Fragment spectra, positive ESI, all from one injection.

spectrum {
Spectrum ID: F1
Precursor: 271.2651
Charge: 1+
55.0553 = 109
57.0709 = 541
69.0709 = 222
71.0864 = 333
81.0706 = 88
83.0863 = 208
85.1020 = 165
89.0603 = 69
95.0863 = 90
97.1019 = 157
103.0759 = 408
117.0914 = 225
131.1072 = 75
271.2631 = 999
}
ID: Formula only (level 4): C17H34O2, [M+H]+. Eluted at 3.8 min.
Annotated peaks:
- m/z 55.0553 C4H7+
- m/z 57.0709 C4H9+
- m/z 69.0709 C5H9+
- m/z 71.0864 C5H11+
- m/z 81.0706 C6H9+
- m/z 83.0863 C6H11+
- m/z 85.1020 C6H13+
- m/z 95.0863 C7H11+
- m/z 97.1019 C7H13+
- m/z 103.0759 C5H11O2+
- m/z 117.0914 C6H13O2+
- m/z 131.1072 C7H15O2+
- m/z 271.2631 C17H35O2+ precursor

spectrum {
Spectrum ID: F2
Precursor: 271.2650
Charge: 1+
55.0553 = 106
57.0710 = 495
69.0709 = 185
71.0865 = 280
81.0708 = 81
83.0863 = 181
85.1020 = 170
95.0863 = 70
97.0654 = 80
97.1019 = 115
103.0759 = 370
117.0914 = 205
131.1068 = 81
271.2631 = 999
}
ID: Formula C17H34O2 ([M+H]+), rings plus double bonds: 1. No structure assigned. Eluted at 3.2 min.
Annotated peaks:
- m/z 55.0553 C4H7+
- m/z 57.0710 C4H9+
- m/z 69.0709 C5H9+
- m/z 71.0865 C5H11+
- m/z 81.0708 C6H9+
- m/z 83.0863 C6H11+
- m/z 85.1020 C6H13+
- m/z 95.0863 C7H11+
- m/z 97.0654 C6H9O+
- m/z 97.1019 C7H13+
- m/z 103.0759 C5H11O2+
- m/z 117.0914 C6H13O2+
- m/z 131.1068 C7H15O2+
- m/z 271.2631 C17H35O2+ precursor

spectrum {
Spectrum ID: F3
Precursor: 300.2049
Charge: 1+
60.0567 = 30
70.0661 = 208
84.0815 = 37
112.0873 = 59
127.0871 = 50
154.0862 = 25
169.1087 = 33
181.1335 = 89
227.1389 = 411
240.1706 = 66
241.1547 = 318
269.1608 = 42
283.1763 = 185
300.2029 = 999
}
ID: No confident match or formula. Eluted at 3.2 min.

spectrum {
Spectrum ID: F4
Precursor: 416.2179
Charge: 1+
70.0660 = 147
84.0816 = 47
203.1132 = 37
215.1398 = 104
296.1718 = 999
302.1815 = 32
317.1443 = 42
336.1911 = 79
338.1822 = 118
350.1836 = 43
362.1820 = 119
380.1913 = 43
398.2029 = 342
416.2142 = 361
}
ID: No confident match or formula. Eluted at 3.3 min.

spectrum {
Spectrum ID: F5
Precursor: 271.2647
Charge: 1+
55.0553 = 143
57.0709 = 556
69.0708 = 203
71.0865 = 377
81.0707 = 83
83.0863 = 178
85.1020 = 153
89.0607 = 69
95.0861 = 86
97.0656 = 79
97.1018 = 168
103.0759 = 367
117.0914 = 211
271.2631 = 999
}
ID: Best formula C17H34O2 as [M+H]+; not identified further. Eluted at 3.1 min.
Annotated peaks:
- m/z 55.0553 C4H7+
- m/z 57.0709 C4H9+
- m/z 69.0708 C5H9+
- m/z 71.0865 C5H11+
- m/z 81.0707 C6H9+
- m/z 83.0863 C6H11+
- m/z 85.1020 C6H13+
- m/z 95.0861 C7H11+
- m/z 97.0656 C6H9O+
- m/z 97.1018 C7H13+
- m/z 103.0759 C5H11O2+
- m/z 117.0914 C6H13O2+
- m/z 271.2631 C17H35O2+ precursor

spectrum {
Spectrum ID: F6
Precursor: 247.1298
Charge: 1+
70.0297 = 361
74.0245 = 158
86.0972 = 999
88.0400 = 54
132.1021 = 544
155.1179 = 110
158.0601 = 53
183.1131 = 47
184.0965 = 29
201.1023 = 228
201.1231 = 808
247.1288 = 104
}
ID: Unassigned. Eluted at 3.9 min.

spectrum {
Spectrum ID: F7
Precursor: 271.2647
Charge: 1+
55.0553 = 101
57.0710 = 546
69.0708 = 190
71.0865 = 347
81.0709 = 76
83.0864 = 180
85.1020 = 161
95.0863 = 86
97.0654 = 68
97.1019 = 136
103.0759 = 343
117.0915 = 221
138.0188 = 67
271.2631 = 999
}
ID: Formula only (level 4): C17H34O2, [M+H]+. Eluted at 3.1 min.
Annotated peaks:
- m/z 55.0553 C4H7+
- m/z 57.0710 C4H9+
- m/z 69.0708 C5H9+
- m/z 71.0865 C5H11+
- m/z 81.0709 C6H9+
- m/z 83.0864 C6H11+
- m/z 85.1020 C6H13+
- m/z 95.0863 C7H11+
- m/z 97.0654 C6H9O+
- m/z 97.1019 C7H13+
- m/z 103.0759 C5H11O2+
- m/z 117.0915 C6H13O2+
- m/z 271.2631 C17H35O2+ precursor

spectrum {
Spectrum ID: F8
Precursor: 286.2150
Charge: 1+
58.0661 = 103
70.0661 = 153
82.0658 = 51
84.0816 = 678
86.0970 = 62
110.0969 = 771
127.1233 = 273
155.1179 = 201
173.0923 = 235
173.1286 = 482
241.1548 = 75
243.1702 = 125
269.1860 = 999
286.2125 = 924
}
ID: Unassigned. Eluted at 3.3 min.

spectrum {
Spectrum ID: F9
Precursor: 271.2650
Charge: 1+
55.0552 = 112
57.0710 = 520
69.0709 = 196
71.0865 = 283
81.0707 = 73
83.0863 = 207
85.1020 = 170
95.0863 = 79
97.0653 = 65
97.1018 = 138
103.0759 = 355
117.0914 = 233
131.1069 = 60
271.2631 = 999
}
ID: Best formula C17H34O2 as [M+H]+; not identified further. Eluted at 3.8 min.
Annotated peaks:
- m/z 55.0552 C4H7+
- m/z 57.0710 C4H9+
- m/z 69.0709 C5H9+
- m/z 71.0865 C5H11+
- m/z 81.0707 C6H9+
- m/z 83.0863 C6H11+
- m/z 85.1020 C6H13+
- m/z 95.0863 C7H11+
- m/z 97.0653 C6H9O+
- m/z 97.1018 C7H13+
- m/z 103.0759 C5H11O2+
- m/z 117.0914 C6H13O2+
- m/z 131.1069 C7H15O2+
- m/z 271.2631 C17H35O2+ precursor

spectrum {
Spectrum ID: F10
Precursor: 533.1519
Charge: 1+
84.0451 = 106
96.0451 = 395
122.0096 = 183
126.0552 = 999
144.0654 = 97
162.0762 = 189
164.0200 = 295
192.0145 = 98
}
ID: No annotation. Eluted at 3.7 min.

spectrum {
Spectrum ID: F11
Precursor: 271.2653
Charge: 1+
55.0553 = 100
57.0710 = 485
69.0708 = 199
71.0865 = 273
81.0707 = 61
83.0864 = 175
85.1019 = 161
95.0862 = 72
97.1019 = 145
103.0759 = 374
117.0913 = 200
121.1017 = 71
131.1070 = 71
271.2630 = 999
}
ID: C17H35O2+ fits the precursor and fragments; [M+H]+ of C17H34O2. Structure not assigned. Eluted at 3.7 min.
Annotated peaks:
- m/z 55.0553 C4H7+
- m/z 57.0710 C4H9+
- m/z 69.0708 C5H9+
- m/z 71.0865 C5H11+
- m/z 81.0707 C6H9+
- m/z 83.0864 C6H11+
- m/z 85.1019 C6H13+
- m/z 95.0862 C7H11+
- m/z 97.1019 C7H13+
- m/z 103.0759 C5H11O2+
- m/z 117.0913 C6H13O2+
- m/z 121.1017 C9H13+
- m/z 131.1070 C7H15O2+
- m/z 271.2630 C17H35O2+ precursor

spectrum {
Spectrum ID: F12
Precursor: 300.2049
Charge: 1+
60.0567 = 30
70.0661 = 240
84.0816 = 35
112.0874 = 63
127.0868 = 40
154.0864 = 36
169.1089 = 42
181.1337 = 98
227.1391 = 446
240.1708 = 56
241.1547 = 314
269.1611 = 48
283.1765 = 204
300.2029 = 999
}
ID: No annotation. Eluted at 3.2 min.

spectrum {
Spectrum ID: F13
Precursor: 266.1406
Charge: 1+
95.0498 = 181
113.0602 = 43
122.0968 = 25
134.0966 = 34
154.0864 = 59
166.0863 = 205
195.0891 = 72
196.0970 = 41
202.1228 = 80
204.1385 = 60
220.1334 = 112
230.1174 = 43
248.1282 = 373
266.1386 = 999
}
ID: No confident match or formula. Eluted at 3.2 min.

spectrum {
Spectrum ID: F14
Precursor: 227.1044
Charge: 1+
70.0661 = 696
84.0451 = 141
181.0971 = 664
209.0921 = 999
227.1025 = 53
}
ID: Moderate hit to PyroGlu-Pro, C1CC(C(=O)O)N(C(=O)C2CCC(=O)N2)C1; C10H14N2O4 as [M+H]+. The formula is firmer than the structure. Eluted at 3.8 min.
Annotated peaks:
- m/z 70.0661 C4H8N+
- m/z 84.0451 C4H6NO+
- m/z 181.0971 C9H13N2O2+
- m/z 209.0921 C10H13N2O3+
- m/z 227.1025 C10H15N2O4+ precursor

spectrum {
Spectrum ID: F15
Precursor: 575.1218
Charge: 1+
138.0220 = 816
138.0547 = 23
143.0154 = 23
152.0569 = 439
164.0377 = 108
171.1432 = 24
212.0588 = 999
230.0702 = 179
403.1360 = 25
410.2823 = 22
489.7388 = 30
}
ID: No annotation. Eluted at 3.4 min.

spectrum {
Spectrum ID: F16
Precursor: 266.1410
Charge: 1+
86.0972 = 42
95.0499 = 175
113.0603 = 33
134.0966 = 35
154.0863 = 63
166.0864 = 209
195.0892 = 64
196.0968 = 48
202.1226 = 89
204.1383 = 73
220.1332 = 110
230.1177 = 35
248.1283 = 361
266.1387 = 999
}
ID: Unknown. Eluted at 3.2 min.

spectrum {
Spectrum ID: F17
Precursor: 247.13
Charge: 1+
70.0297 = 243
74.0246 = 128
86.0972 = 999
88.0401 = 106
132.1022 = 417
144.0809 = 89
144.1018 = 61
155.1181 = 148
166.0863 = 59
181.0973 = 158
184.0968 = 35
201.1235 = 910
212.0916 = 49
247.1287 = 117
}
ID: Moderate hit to aspartylleucine, CC(C)CC(NC(=O)C(N)CC(=O)O)C(=O)O; C10H18N2O5 as [M+H]+. The formula is firmer than the structure. Eluted at 3.3 min.
Annotated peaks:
- m/z 70.0297 C3H4NO+
- m/z 86.0972 C5H12N+
- m/z 88.0401 C3H6NO2+
- m/z 132.1022 C6H14NO2+
- m/z 155.1181 C8H15N2O+
- m/z 166.0863 C9H12NO2+
- m/z 184.0968 C9H14NO3+
- m/z 201.1235 C9H17N2O3+
- m/z 212.0916 C10H14NO4+
- m/z 247.1287 C10H19N2O5+ precursor

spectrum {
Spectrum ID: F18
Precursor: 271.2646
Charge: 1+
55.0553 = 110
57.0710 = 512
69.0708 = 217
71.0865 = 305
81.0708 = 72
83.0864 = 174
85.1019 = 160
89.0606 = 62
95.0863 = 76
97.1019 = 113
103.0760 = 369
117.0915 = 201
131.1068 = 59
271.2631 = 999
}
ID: Best formula C17H34O2 as [M+H]+; not identified further. Eluted at 3.2 min.
Annotated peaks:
- m/z 55.0553 C4H7+
- m/z 57.0710 C4H9+
- m/z 69.0708 C5H9+
- m/z 71.0865 C5H11+
- m/z 81.0708 C6H9+
- m/z 83.0864 C6H11+
- m/z 85.1019 C6H13+
- m/z 95.0863 C7H11+
- m/z 97.1019 C7H13+
- m/z 103.0760 C5H11O2+
- m/z 117.0915 C6H13O2+
- m/z 131.1068 C7H15O2+
- m/z 271.2631 C17H35O2+ precursor

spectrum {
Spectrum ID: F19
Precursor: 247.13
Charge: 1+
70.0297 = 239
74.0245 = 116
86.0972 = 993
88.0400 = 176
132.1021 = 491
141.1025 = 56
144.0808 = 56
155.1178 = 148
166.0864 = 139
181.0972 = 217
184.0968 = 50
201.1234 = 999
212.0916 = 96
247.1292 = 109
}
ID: C10H18N2O5, [M+H]+: aspartylleucine or an isomer (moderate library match). CC(C)CC(NC(=O)C(N)CC(=O)O)C(=O)O. Eluted at 3.4 min.
Annotated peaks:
- m/z 70.0297 C3H4NO+
- m/z 86.0972 C5H12N+
- m/z 88.0400 C3H6NO2+
- m/z 132.1021 C6H14NO2+
- m/z 141.1025 C7H13N2O+
- m/z 155.1178 C8H15N2O+
- m/z 166.0864 C9H12NO2+
- m/z 184.0968 C9H14NO3+
- m/z 201.1234 C9H17N2O3+
- m/z 212.0916 C10H14NO4+
- m/z 247.1292 C10H19N2O5+ precursor

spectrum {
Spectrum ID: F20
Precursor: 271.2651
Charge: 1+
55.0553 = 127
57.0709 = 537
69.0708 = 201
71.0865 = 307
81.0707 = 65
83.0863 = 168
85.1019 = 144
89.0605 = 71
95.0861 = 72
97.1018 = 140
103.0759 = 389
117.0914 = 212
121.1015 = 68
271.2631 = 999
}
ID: Best formula C17H34O2 as [M+H]+; not identified further. Eluted at 3.8 min.
Annotated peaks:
- m/z 55.0553 C4H7+
- m/z 57.0709 C4H9+
- m/z 69.0708 C5H9+
- m/z 71.0865 C5H11+
- m/z 81.0707 C6H9+
- m/z 83.0863 C6H11+
- m/z 85.1019 C6H13+
- m/z 95.0861 C7H11+
- m/z 97.1018 C7H13+
- m/z 103.0759 C5H11O2+
- m/z 117.0914 C6H13O2+
- m/z 121.1015 C9H13+
- m/z 271.2631 C17H35O2+ precursor

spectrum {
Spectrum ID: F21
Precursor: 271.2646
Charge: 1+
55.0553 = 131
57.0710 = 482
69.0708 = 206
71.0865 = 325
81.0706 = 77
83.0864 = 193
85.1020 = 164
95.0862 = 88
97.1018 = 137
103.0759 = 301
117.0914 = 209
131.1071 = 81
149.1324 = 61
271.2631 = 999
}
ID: Formula only (level 4): C17H34O2, [M+H]+. Eluted at 3.1 min.
Annotated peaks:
- m/z 55.0553 C4H7+
- m/z 57.0710 C4H9+
- m/z 69.0708 C5H9+
- m/z 71.0865 C5H11+
- m/z 81.0706 C6H9+
- m/z 83.0864 C6H11+
- m/z 85.1020 C6H13+
- m/z 95.0862 C7H11+
- m/z 97.1018 C7H13+
- m/z 103.0759 C5H11O2+
- m/z 117.0914 C6H13O2+
- m/z 131.1071 C7H15O2+
- m/z 149.1324 C11H17+
- m/z 271.2631 C17H35O2+ precursor

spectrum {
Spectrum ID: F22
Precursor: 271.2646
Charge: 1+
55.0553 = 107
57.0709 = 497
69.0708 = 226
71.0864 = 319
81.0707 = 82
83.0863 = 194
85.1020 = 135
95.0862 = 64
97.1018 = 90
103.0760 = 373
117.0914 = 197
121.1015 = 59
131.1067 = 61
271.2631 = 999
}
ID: Ion C17H35O2+; neutral C17H34O2, RDBE 1; structure open. Eluted at 3.1 min.
Annotated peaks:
- m/z 55.0553 C4H7+
- m/z 57.0709 C4H9+
- m/z 69.0708 C5H9+
- m/z 71.0864 C5H11+
- m/z 81.0707 C6H9+
- m/z 83.0863 C6H11+
- m/z 85.1020 C6H13+
- m/z 95.0862 C7H11+
- m/z 97.1018 C7H13+
- m/z 103.0760 C5H11O2+
- m/z 117.0914 C6H13O2+
- m/z 121.1015 C9H13+
- m/z 131.1067 C7H15O2+
- m/z 271.2631 C17H35O2+ precursor

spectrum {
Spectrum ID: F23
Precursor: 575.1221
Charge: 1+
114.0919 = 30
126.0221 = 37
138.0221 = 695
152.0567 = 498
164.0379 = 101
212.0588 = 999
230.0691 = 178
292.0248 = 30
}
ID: Not annotated. Eluted at 3.4 min.

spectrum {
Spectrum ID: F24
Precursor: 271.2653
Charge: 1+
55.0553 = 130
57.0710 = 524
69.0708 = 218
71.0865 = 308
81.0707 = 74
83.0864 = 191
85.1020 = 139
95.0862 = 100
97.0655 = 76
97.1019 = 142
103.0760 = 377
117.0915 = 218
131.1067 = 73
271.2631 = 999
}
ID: Formula C17H34O2 ([M+H]+), rings plus double bonds: 1. No structure assigned. Eluted at 3.7 min.
Annotated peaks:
- m/z 55.0553 C4H7+
- m/z 57.0710 C4H9+
- m/z 69.0708 C5H9+
- m/z 71.0865 C5H11+
- m/z 81.0707 C6H9+
- m/z 83.0864 C6H11+
- m/z 85.1020 C6H13+
- m/z 95.0862 C7H11+
- m/z 97.0655 C6H9O+
- m/z 97.1019 C7H13+
- m/z 103.0760 C5H11O2+
- m/z 117.0915 C6H13O2+
- m/z 131.1067 C7H15O2+
- m/z 271.2631 C17H35O2+ precursor

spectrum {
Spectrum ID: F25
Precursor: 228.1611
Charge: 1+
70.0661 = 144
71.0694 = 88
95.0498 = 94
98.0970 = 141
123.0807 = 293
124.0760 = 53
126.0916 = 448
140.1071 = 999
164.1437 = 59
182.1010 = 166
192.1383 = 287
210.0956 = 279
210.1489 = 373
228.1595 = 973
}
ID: Not annotated. Eluted at 3.8 min.

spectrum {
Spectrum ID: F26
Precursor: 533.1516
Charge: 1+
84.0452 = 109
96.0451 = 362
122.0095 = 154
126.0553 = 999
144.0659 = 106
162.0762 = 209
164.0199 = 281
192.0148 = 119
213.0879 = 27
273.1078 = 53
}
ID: Unassigned. Eluted at 3.6 min.

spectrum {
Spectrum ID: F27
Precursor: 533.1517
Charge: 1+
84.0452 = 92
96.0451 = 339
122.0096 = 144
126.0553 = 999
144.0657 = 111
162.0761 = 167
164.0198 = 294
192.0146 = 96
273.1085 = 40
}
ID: No annotation. Eluted at 3.5 min.

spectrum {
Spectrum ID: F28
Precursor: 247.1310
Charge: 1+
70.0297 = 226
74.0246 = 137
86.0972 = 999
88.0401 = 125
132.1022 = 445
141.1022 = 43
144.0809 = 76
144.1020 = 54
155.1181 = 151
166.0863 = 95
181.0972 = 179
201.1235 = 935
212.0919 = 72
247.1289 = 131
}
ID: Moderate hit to aspartylleucine, C(C)(C)CC(NC(=O)C(N)CC(=O)O)C(=O)O; C10H18N2O5 as [M+H]+. The formula is firmer than the structure. Eluted at 3.3 min.
Annotated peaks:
- m/z 70.0297 C3H4NO+
- m/z 86.0972 C5H12N+
- m/z 88.0401 C3H6NO2+
- m/z 132.1022 C6H14NO2+
- m/z 141.1022 C7H13N2O+
- m/z 155.1181 C8H15N2O+
- m/z 166.0863 C9H12NO2+
- m/z 201.1235 C9H17N2O3+
- m/z 212.0919 C10H14NO4+
- m/z 247.1289 C10H19N2O5+ precursor

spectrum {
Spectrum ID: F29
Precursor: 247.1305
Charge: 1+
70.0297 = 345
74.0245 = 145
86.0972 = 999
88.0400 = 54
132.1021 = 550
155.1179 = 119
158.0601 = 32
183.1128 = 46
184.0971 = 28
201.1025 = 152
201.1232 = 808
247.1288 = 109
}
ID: Unassigned. Eluted at 3.8 min.

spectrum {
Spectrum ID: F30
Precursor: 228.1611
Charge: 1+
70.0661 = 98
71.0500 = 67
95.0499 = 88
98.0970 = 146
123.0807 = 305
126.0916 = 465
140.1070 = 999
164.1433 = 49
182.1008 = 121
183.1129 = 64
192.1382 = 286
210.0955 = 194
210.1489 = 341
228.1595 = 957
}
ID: Not annotated. Eluted at 3.8 min.

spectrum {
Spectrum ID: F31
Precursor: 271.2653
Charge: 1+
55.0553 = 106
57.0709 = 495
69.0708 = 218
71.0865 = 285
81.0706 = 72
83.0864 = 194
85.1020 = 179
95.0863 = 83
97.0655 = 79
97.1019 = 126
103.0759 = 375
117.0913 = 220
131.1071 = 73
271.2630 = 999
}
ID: Ion C17H35O2+; neutral C17H34O2, RDBE 1; structure open. Eluted at 3.8 min.
Annotated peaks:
- m/z 55.0553 C4H7+
- m/z 57.0709 C4H9+
- m/z 69.0708 C5H9+
- m/z 71.0865 C5H11+
- m/z 81.0706 C6H9+
- m/z 83.0864 C6H11+
- m/z 85.1020 C6H13+
- m/z 95.0863 C7H11+
- m/z 97.0655 C6H9O+
- m/z 97.1019 C7H13+
- m/z 103.0759 C5H11O2+
- m/z 117.0913 C6H13O2+
- m/z 131.1071 C7H15O2+
- m/z 271.2630 C17H35O2+ precursor

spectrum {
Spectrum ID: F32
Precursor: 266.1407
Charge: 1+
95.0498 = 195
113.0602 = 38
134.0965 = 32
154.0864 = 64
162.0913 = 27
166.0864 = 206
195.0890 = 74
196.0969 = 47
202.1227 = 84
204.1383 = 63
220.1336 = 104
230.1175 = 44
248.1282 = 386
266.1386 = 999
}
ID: Unknown. Eluted at 3.2 min.

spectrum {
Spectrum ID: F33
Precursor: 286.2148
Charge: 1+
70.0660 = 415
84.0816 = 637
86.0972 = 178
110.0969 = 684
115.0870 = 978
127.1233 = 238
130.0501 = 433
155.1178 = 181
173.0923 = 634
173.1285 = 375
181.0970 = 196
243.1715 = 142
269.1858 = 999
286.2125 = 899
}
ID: No confident match or formula. Eluted at 3.4 min.

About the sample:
Organism or sample type: Streptomyces coelicolor
MS platform: Diones UltiMate 3000
Preparation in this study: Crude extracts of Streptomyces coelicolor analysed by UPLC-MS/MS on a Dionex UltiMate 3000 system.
Title: Streptomyces data August 2019
Keywords: Streptomyces
